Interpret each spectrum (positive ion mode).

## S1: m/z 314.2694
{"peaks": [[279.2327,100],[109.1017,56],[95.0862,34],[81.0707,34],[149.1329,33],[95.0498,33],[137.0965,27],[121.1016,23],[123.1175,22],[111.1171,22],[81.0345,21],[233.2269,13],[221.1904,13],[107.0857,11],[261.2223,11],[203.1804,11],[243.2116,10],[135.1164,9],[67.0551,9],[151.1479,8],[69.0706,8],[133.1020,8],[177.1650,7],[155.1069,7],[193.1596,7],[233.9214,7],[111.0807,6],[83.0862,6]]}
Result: Ion C18H36NO3+, likely [M+NH4]+ of C18H32O3; structure open. Elutes at 17.2 min.
Assigned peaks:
- 67.0551: C5H7+
- 69.0706: C5H9+
- 81.0345: C5H5O+
- 81.0707: C6H9+
- 83.0862: C6H11+
- 95.0498: C6H7O+
- 95.0862: C7H11+
- 107.0857: C8H11+
- 109.1017: C8H13+
- 111.0807: C7H11O+
- 111.1171: C8H15+
- 121.1016: C9H13+ (loss of C9H23NO3)
- 123.1175: C9H15+ (loss of C9H21NO3)
- 133.1020: C10H13+ (loss of C8H23NO3)
- 137.0965: C9H13O+ (loss of C9H23NO2)
- 149.1329: C11H17+ (loss of C7H19NO3)
- 151.1479: C11H19+ (loss of C7H17NO3)
- 155.1069: C9H15O2+ (loss of C9H21NO)
- 203.1804: C15H23+ (loss of C3H13NO3)
- 221.1904: C15H25O+ (loss of C3H11NO2)
- 233.2269: C17H29+ (loss of CH7NO3)
- 243.2116: C18H27+ (loss of H9NO3)
- 261.2223: C18H29O+ (loss of 2 H2O + NH3)
- 279.2327: C18H31O2+ (loss of H2O + NH3)

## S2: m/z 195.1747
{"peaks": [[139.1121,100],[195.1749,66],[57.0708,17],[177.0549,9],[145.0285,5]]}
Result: Composition C13H23O+; not identified further. Elutes at 17.3 min.
Assigned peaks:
- 57.0708: C4H9+ (loss of C9H14O)
- 139.1121: C9H15O+ (loss of C4H8)
- 195.1749: C13H23O+ (precursor)

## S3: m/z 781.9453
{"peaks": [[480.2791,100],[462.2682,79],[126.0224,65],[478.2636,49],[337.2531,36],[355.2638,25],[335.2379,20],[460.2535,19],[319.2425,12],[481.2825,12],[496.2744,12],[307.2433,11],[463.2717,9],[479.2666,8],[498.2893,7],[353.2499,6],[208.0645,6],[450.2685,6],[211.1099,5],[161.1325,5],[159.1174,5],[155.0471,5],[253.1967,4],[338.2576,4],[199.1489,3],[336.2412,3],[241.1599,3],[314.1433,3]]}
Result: Unknown. Elutes at 17.1 min.

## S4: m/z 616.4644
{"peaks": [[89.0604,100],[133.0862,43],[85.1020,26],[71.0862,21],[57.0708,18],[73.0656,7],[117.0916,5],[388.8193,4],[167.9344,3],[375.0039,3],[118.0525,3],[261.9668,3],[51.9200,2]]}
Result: Ion C30H66NO11+, likely [M+NH4]+ of C30H62O11; structure open. Likely class: Organooxygen compounds. Elutes at 17.3 min.
Assigned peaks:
- 57.0708: C4H9+
- 71.0862: C5H11+
- 73.0656: C4H9O+
- 85.1020: C6H13+
- 89.0604: C4H9O2+
- 117.0916: C6H13O2+
- 133.0862: C6H13O3+
Ranked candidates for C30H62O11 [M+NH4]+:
- CCCCCCCCCCOCCOCCOCCOCCOCCOCCOCCOCCOCCOCCO (0.46)
- other (0.54)

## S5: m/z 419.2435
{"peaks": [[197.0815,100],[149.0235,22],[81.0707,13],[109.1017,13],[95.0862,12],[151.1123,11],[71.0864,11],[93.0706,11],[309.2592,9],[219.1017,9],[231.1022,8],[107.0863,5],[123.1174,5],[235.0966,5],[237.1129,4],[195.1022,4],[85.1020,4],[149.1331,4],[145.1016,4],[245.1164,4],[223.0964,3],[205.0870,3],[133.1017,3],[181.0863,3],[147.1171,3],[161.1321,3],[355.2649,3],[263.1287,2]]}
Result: Composition C24H35O6+; not identified further. Elutes at 17.1 min.
Assigned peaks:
- 71.0864: C5H11+
- 81.0707: C6H9+
- 93.0706: C7H9+
- 95.0862: C7H11+
- 107.0863: C8H11+
- 109.1017: C8H13+
- 123.1174: C9H15+
- 149.0235: C8H5O3+
- 151.1123: C10H15O+
- 195.1022: C11H15O3+
- 197.0815: C10H13O4+
- 219.1017: C13H15O3+
- 231.1022: C14H15O3+ (loss of C10H20O3)
- 235.0966: C13H15O4+ (loss of C11H20O2)
- 237.1129: C13H17O4+ (loss of C11H18O2)

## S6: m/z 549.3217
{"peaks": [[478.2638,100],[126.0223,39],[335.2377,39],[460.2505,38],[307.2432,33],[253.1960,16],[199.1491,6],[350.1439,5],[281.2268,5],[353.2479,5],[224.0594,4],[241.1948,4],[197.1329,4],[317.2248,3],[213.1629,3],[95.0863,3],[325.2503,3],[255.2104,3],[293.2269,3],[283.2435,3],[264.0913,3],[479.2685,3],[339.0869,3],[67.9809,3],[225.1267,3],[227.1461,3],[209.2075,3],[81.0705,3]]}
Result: Ion C26H49N2O8S+, likely [M+NH4]+ of C26H45NO8S; structure open. Likely class: Steroids and steroid derivatives. Elutes at 17.3 min.
Assigned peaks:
- 126.0223: C2H8NO3S+
- 199.1491: C15H19+
- 224.0594: C7H14NO5S+
- 253.1960: C19H25+
- 281.2268: C21H29+
- 460.2505: C23H40O7S+•
- 478.2638: C26H40NO5S+ (loss of H9NO3)
Ranked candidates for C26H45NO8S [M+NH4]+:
- CC(CC(O)C(=O)NCCS(=O)(=O)O)C1CCC2C3C(O)CC4CC(O)CCC4(C)C3CC(O)C12C (0.27)
- CC(CC(O)C(=O)NCCS(=O)(=O)O)C1CC(O)C2C3C(O)CC4CC(O)CCC4(C)C3CCC12C (0.06)
- other (0.67)

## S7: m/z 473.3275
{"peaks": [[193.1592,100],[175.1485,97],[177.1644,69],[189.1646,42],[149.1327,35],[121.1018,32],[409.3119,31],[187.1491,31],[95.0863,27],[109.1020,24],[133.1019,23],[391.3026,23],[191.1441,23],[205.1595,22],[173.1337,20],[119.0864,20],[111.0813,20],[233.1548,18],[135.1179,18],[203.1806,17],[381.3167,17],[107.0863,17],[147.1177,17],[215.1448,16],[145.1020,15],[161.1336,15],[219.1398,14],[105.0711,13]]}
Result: Ion C29H45O5+, likely [M+H]+ of C29H44O5; structure open. Likely class: Prenol lipids. Elutes at 17.2 min.
Assigned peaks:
- 95.0863: C7H11+
- 105.0711: C8H9+
- 107.0863: C8H11+
- 109.1020: C8H13+
- 111.0813: C7H11O+
- 119.0864: C9H11+
- 121.1018: C9H13+
- 133.1019: C10H13+
- 135.1179: C10H15+
- 145.1020: C11H13+
- 147.1177: C11H15+
- 149.1327: C11H17+
- 161.1336: C12H17+
- 173.1337: C13H17+
- 175.1485: C13H19+
- 177.1644: C13H21+
- 187.1491: C14H19+
- 189.1646: C14H21+
- 191.1441: C13H19O+
- 193.1592: C13H21O+
- 203.1806: C15H23+
- 205.1595: C14H21O+
- 215.1448: C15H19O+
- 219.1398: C14H19O2+
- 233.1548: C15H21O2+
- 381.3167: C27H41O+ (loss of C2H4O4)
- 391.3026: C28H39O+ (loss of CH6O4)
- 409.3119: C28H41O2+ (loss of CH2O2 + H2O)

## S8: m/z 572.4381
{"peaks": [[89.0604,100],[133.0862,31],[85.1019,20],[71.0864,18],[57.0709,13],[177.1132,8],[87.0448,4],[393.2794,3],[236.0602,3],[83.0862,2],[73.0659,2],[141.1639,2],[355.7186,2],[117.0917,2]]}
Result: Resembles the [M+NH4]+ spectrum of Polidocanol (CCCCCCCCCCCCOCCOCCOCCOCCOCCOCCOCCOCCOCCO, m/z 600.4681); the precursor differs by -C2H4. 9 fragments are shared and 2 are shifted. So [M+NH4]+ of C28H58O10. Probably C2H4 fewer (chain two carbons shorter); the site is not known. The formula is firmer than the structure. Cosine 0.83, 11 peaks. Elutes at 17.3 min.
Assigned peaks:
- 57.0709: C4H9+
- 71.0864: C5H11+
- 73.0659: C4H9O+
- 83.0862: C6H11+
- 85.1019: C6H13+
- 87.0448: C4H7O2+
- 89.0604: C4H9O2+
- 117.0917: C6H13O2+
- 133.0862: C6H13O3+
- 141.1639: C10H21+
- 177.1132: C8H17O4+

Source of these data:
Species: Mus musculus
Mass spectrometer: Q-Exactive
Study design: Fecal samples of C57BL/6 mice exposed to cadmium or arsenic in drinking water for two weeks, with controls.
Sample: time: 2 weeks exposure; method: nanoLC Q-Exactive positive DDA; material: feces; medium: drinking water; strain: C57BL/6
Data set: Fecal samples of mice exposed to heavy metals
